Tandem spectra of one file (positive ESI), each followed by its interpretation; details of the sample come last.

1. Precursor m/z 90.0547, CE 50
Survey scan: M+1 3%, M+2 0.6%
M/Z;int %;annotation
44.049;100;C2H6N+ (loss of CH2O2)
72.081;5;
90.055;17;precursor
-> The ion is C3H8NO2+. Possibly formed in the source. Estimated probability 1.00. tR 8.9 min.

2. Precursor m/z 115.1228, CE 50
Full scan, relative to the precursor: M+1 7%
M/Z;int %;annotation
44.050;10;C2H6N+ (loss of C4H9N)
44.916;4;
55.054;25;C4H7+ (loss of C2H8N2)
58.065;3;
59.893;4;
70.065;7;C4H8N+ (loss of C2H7N)
72.081;100;C4H10N+ (loss of C2H5N)
87.091;5;C4H11N2+ (loss of C2H4)
98.096;6;C6H12N+ (loss of NH3)
115.123;9;precursor
-> Ion C6H15N2+, likely [M+H]+ of C6H14N2; structure open. Estimated probability 0.74. tR 8.9 min.
Possible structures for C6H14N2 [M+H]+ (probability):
- 2,4,5-trimethylimidazolidine, CC1NC(C)C(C)N1 (0.05)
- 2-methyl-1,3-diazepane, CC1NCCCCN1 (0.04)
- N'-ethenylbutane-1,4-diamine, C=CNCCCCN (0.04)
- 2-(aziridin-1-yl)-2-methylpropan-1-amine, CC(C)(CN)N1CC1 (0.03)
- none of these (0.84)

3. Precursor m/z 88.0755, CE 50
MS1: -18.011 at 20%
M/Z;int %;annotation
43.018;21;C2H3O+ (loss of C2H7N)
43.054;9;C3H7+ (loss of CH3NO)
45.989;8;
70.065;50;C4H8N+ (loss of H2O)
88.076;100;precursor
-> Ion C4H10NO+, likely [M+H]+ of C4H9NO; structure open. Estimated probability 0.93. tR 9.0 min.
Possible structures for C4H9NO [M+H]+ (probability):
- 3-aminobutan-2-one, CC(=O)C(C)N (0.19)
- none of these (0.81)

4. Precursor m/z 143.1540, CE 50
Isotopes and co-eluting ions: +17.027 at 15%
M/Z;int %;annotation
55.054;27;C4H7+ (loss of C4H12N2)
72.081;53;C4H10N+ (loss of C4H9N)
87.899;23;
100.112;100;C6H14N+ (loss of C2H5N)
-> The ion is C8H19N2+. Estimated probability 1.00. tR 9.0 min.

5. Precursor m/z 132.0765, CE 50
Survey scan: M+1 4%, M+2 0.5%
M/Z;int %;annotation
43.029;11;
44.049;78;C2H6N+ (loss of C2H4N2O2)
68.049;4;
86.060;8;
87.055;5;C3H7N2O+ (loss of CH3NO)
90.055;100;C3H8NO2+ (loss of CH2N2)
132.077;85;precursor
-> Level 2: Creatine | C4H9N3O2 | [M+H]+ | CN(CC(=O)O)C(=N)N Isomers are not excluded. tR 9.0 min.

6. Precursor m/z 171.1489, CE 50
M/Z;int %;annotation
46.065;73;C2H8N+
55.054;33;C4H7+
72.045;100;C3H6NO+ (loss of C6H13N)
89.071;42;C3H9N2O+ (loss of C6H10)
126.031;26;
171.149;48;precursor
-> C9H18N2O, seen as [M+H]+; assigned to 3-Cyclohexyl-1,1-dimethylurea, CN(C)C(=O)NC1CCCCC1. Class: Organic carbonic acids and derivatives. Estimated probability 0.91. tR 9.0 min.
Possible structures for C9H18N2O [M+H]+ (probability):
- 3-Cyclohexyl-1,1-dimethylurea, CN(C)C(=O)NC1CCCCC1 (0.91)
- none of these (0.09)

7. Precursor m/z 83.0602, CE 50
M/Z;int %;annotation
42.034;100;C2H4N+ (loss of C2H3N)
49.037;3;
50.906;3;
83.060;17;precursor
-> The ion is C4H7N2+. Estimated probability 1.00. tR 9.0 min.

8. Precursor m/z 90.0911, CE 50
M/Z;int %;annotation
44.049;100;C2H6N+ (loss of C2H6O)
72.081;5;C4H10N+ (loss of H2O)
90.091;4;precursor
-> Ion C4H12NO+, likely [M+H]+ of C4H11NO; structure open. Estimated probability 0.99. tR 9.0 min.
Possible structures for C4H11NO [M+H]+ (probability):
- Dimethylethanolamine, CN(C)CCO (0.40)
- 2-(ethylamino)ethanol, CCNCCO (0.12)
- 3-(methylamino)propan-1-ol, CNCCCO (0.04)
- none of these (0.44)

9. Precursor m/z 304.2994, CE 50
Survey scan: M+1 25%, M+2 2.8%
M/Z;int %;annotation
58.065;37;C3H8N+
91.054;100;C7H7+
212.237;26;C14H30N+ (loss of C7H8)
304.300;57;precursor
-> [M]+ of C21H38N: Benzododecinium, CCCCCCCCCCCC[N+](C)(C)Cc1ccccc1, or an isomer much like it. Estimated probability 0.97. tR 9.0 min.
Possible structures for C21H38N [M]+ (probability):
- Benzododecinium, CCCCCCCCCCCC[N+](C)(C)Cc1ccccc1 (0.97)
- none of these (0.03)

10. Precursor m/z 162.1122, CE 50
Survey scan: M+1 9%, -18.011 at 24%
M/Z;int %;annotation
60.081;45;C3H10N+
103.039;31;C4H7O3+ (loss of C3H9N)
113.846;23;
124.938;28;
162.112;100;precursor
-> The ion is C7H16NO3+. Estimated probability 1.00. tR 9.0 min.

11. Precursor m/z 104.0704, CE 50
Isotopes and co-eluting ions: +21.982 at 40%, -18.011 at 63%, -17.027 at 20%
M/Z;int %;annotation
40.960;40;
43.018;44;C2H3O+ (loss of C2H7NO)
45.033;45;C2H5O+ (loss of C2H5NO)
58.065;100;C3H8N+ (loss of CH2O2)
83.901;50;
87.044;98;C4H7O2+ (loss of NH3)
94.111;43;
104.070;54;precursor
-> Ion C4H10NO2+, likely [M+H]+ of C4H9NO2; structure open. Estimated probability 0.90. tR 9.0 min.
Possible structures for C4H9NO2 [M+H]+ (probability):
- gamma-Aminobutyric acid, NCCCC(=O)O (0.34)
- N-Ethylglycine, CCNCC(=O)O (0.03)
- none of these (0.63)

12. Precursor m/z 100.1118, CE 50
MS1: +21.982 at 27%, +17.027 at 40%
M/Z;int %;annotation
55.054;34;C4H7+ (loss of C2H7N)
83.086;18;C6H11+ (loss of NH3)
100.112;100;precursor
-> The ion is C6H14N+. Estimated probability 1.00. tR 9.0 min.

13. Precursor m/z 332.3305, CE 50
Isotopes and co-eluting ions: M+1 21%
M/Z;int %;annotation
58.065;41;C3H8N+
91.054;100;C7H7+
240.269;22;C16H34N+ (loss of C7H8)
332.331;59;precursor
-> The ion is C23H42N+. Class: Benzene and substituted derivatives. Estimated probability 1.00. tR 9.0 min.

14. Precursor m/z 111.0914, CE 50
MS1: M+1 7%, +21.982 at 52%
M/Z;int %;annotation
42.034;1;C2H4N+ (loss of C4H7N)
70.065;19;C4H8N+ (loss of C2H3N)
77.942;1;
100.903;1;
111.092;100;precursor
-> The ion is C6H11N2+. Estimated probability 0.99. tR 9.0 min.

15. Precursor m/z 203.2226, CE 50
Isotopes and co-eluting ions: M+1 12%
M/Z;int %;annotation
58.065;11;C3H8N+
66.065;5;
72.081;9;C4H10N+
84.081;33;C5H10N+
86.981;5;
112.112;100;
129.139;47;C7H17N2+ from *CCCCNCCCN
164.065;5;
-> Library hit: Spermine; C10H26N4; [M+H]+; NCCCNCCCCNCCCN. tR 9.0 min.

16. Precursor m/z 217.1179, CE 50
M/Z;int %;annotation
70.065;100;C4H8N+
80.948;11;
98.082;10;
-> The ion is C9H17N2O4+. Class: Carboxylic acids and derivatives. Estimated probability 1.00. tR 9.0 min.
Possible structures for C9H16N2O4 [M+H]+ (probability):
- 2,5-Bis(acetylamino)pentanoic acid, CC(=O)NCCCC(NC(C)=O)C(=O)O (0.34)
- none of these (0.66)

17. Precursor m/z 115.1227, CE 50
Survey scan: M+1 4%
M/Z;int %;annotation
44.049;8;C2H6N+ (loss of C4H9N)
55.054;20;C4H7+ (loss of C2H8N2)
70.065;12;C4H8N+ (loss of C2H7N)
72.081;100;C4H10N+ (loss of C2H5N)
92.082;4;
98.097;4;C6H12N+ (loss of NH3)
115.123;7;precursor
-> Ion C6H15N2+, likely [M+H]+ of C6H14N2; structure open. Estimated probability 0.74. tR 9.0 min.
Possible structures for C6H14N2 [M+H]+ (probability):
- 2,4,5-trimethylimidazolidine, CC1NC(C)C(C)N1 (0.05)
- 2-methyl-1,3-diazepane, CC1NCCCCN1 (0.04)
- N'-ethenylbutane-1,4-diamine, C=CNCCCCN (0.04)
- 2-(aziridin-1-yl)-2-methylpropan-1-amine, CC(C)(CN)N1CC1 (0.03)
- none of these (0.84)

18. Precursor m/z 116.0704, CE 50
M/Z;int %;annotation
70.065;100;C4H8N+ pyrrolinium (proline/pyrrolidine immonium)
72.081;16;C4H10N+ (loss of CO2)
73.084;4;
98.096;5;
116.071;30;precursor
-> C5H9NO2, seen as [M+H]+; assigned to Proline, O=C(O)C1CCCN1. Estimated probability 0.96. tR 9.0 min.
Possible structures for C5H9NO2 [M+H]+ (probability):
- Proline, O=C(O)C1CCCN1 (0.96)
- none of these (0.04)

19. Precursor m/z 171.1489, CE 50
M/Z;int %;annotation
46.065;100;C2H8N+
55.054;36;C4H7+
63.989;28;
72.044;87;C3H6NO+ (loss of C6H13N)
83.086;29;C6H11+ from *C1CCCCC1
89.071;50;C3H9N2O+ (loss of C6H10)
171.150;53;precursor
-> C9H18N2O, seen as [M+H]+; assigned to 3-Cyclohexyl-1,1-dimethylurea, CN(C)C(=O)NC1CCCCC1. Estimated probability 0.92. tR 9.0 min.
Possible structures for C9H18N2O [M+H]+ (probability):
- 3-Cyclohexyl-1,1-dimethylurea, CN(C)C(=O)NC1CCCCC1 (0.92)
- none of these (0.08)

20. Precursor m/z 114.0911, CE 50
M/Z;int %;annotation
43.018;3;
44.049;100;C2H6N+ (loss of C4H6O)
58.065;4;
72.081;12;C4H10N+ (loss of C2H2O)
86.071;7;
114.091;11;precursor
-> The ion is C6H12NO+. Estimated probability 0.97. tR 9.0 min.

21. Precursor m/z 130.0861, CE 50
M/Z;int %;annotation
41.039;20;C3H5+ (loss of C3H7NO2)
57.070;100;C4H9+ (loss of C2H3NO2)
74.096;58;C4H12N+ (loss of C2O2)
84.081;96;C5H10N+ (loss of CH2O2)
130.086;36;precursor
-> Ion C6H12NO2+, likely [M+H]+ of C6H11NO2; structure open. Estimated probability 0.96. tR 9.0 min.
Possible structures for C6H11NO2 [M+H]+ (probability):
- Pipecolic acid, O=C(O)C1CCCCN1 (0.21)
- 2-imino-4-methylpentanoic acid, CC(C)CC(=N)C(=O)O (0.03)
- none of these (0.76)

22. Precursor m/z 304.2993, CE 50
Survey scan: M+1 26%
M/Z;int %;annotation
58.065;39;C3H8N+
91.054;100;C7H7+
212.237;21;C14H30N+ (loss of C7H8)
304.299;53;precursor
-> [M]+ of C21H38N: Benzododecinium, CCCCCCCCCCCC[N+](C)(C)Cc1ccccc1, or an isomer much like it. Class: Benzene and substituted derivatives. Estimated probability 0.97. tR 9.1 min.
Possible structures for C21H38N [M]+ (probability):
- Benzododecinium, CCCCCCCCCCCC[N+](C)(C)Cc1ccccc1 (0.97)
- none of these (0.03)

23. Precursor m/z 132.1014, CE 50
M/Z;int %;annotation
43.029;10;
44.049;79;C2H6N+ (loss of C4H8O2)
87.055;5;
90.055;100;C3H8NO2+ (loss of C3H6)
-> Ion C6H14NO2+, likely [M+H]+ of C6H13NO2; structure open. Class: Carboxylic acids and derivatives. Estimated probability 0.96. tR 9.1 min.
Possible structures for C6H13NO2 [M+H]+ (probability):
- 2-(propan-2-ylamino)propanoic acid, CC(C)NC(C)C(=O)O (0.17)
- Leucine, CC(C)CC(N)C(=O)O (0.04)
- none of these (0.79)

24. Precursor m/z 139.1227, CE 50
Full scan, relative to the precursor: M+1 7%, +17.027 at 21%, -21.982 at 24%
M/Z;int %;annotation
42.034;5;C2H4N+ (loss of C6H11N)
70.065;6;C4H8N+ (loss of C4H7N)
88.881;4;
92.110;14;
98.097;15;C6H12N+ (loss of C2H3N)
111.092;9;C6H11N2+ (loss of C2H4)
139.123;100;precursor
-> The ion is C8H15N2+. Estimated probability 1.00. tR 9.1 min.

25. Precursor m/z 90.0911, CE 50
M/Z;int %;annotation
44.049;100;C2H6N+ (loss of C2H6O)
-> Ion C4H12NO+, likely [M+H]+ of C4H11NO; structure open. Class: Organonitrogen compounds. Estimated probability 0.99. tR 9.1 min.
Possible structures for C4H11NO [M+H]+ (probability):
- Dimethylethanolamine, CN(C)CCO (0.40)
- 2-(ethylamino)ethanol, CCNCCO (0.12)
- 3-(methylamino)propan-1-ol, CNCCCO (0.04)
- none of these (0.44)

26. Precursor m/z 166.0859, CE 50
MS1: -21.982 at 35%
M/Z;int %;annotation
42.060;16;
65.092;19;
94.967;24;
97.079;22;
120.081;100;C8H10N+ (loss of CH2O2)
-> Ion C9H12NO2+, likely [M+H]+ of C9H11NO2; structure open. Estimated probability 0.93. tR 9.1 min.
Possible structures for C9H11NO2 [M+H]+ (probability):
- Phenylalanine, NC(Cc1ccccc1)C(=O)O (0.14)
- none of these (0.86)

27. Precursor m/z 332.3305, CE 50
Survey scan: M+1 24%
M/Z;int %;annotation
58.065;37;C3H8N+
91.054;100;C7H7+
240.268;22;C16H34N+ (loss of C7H8)
332.331;57;precursor
-> The ion is C23H42N+. Class: Benzene and substituted derivatives. Estimated probability 1.00. tR 9.1 min.

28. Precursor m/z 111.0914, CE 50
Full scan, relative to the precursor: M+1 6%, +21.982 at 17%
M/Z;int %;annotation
42.034;1;C2H4N+ (loss of C4H7N)
43.054;1;C3H7+ (loss of C3H4N2)
70.065;24;C4H8N+ (loss of C2H3N)
101.119;1;
111.092;100;precursor
-> The ion is C6H11N2+. Estimated probability 0.99. tR 9.1 min.

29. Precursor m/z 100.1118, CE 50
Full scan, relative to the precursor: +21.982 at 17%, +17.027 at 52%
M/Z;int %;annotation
55.054;22;C4H7+ (loss of C2H7N)
83.086;15;C6H11+ (loss of NH3)
100.112;100;precursor
-> The ion is C6H14N+. Estimated probability 1.00. tR 9.1 min.

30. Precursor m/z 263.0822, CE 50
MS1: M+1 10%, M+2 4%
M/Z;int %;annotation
90.055;58;C3H8NO2+
132.077;100;
160.968;86;C3H6KO3S+
263.084;58;precursor
-> The ion is C8H20KN2O3S+. Class: Organic sulfonic acids and derivatives. Another ion of the same compound would help confirm this. Estimated probability 0.96. tR 9.1 min.

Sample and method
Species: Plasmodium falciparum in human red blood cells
MS platform: Thermo Orbitrap Exploris 240
Time: 12 h
Treatment: vehicle (DMSO)
Material: red blood cells
Strain: PfD7-GFP
Health: infected
Sample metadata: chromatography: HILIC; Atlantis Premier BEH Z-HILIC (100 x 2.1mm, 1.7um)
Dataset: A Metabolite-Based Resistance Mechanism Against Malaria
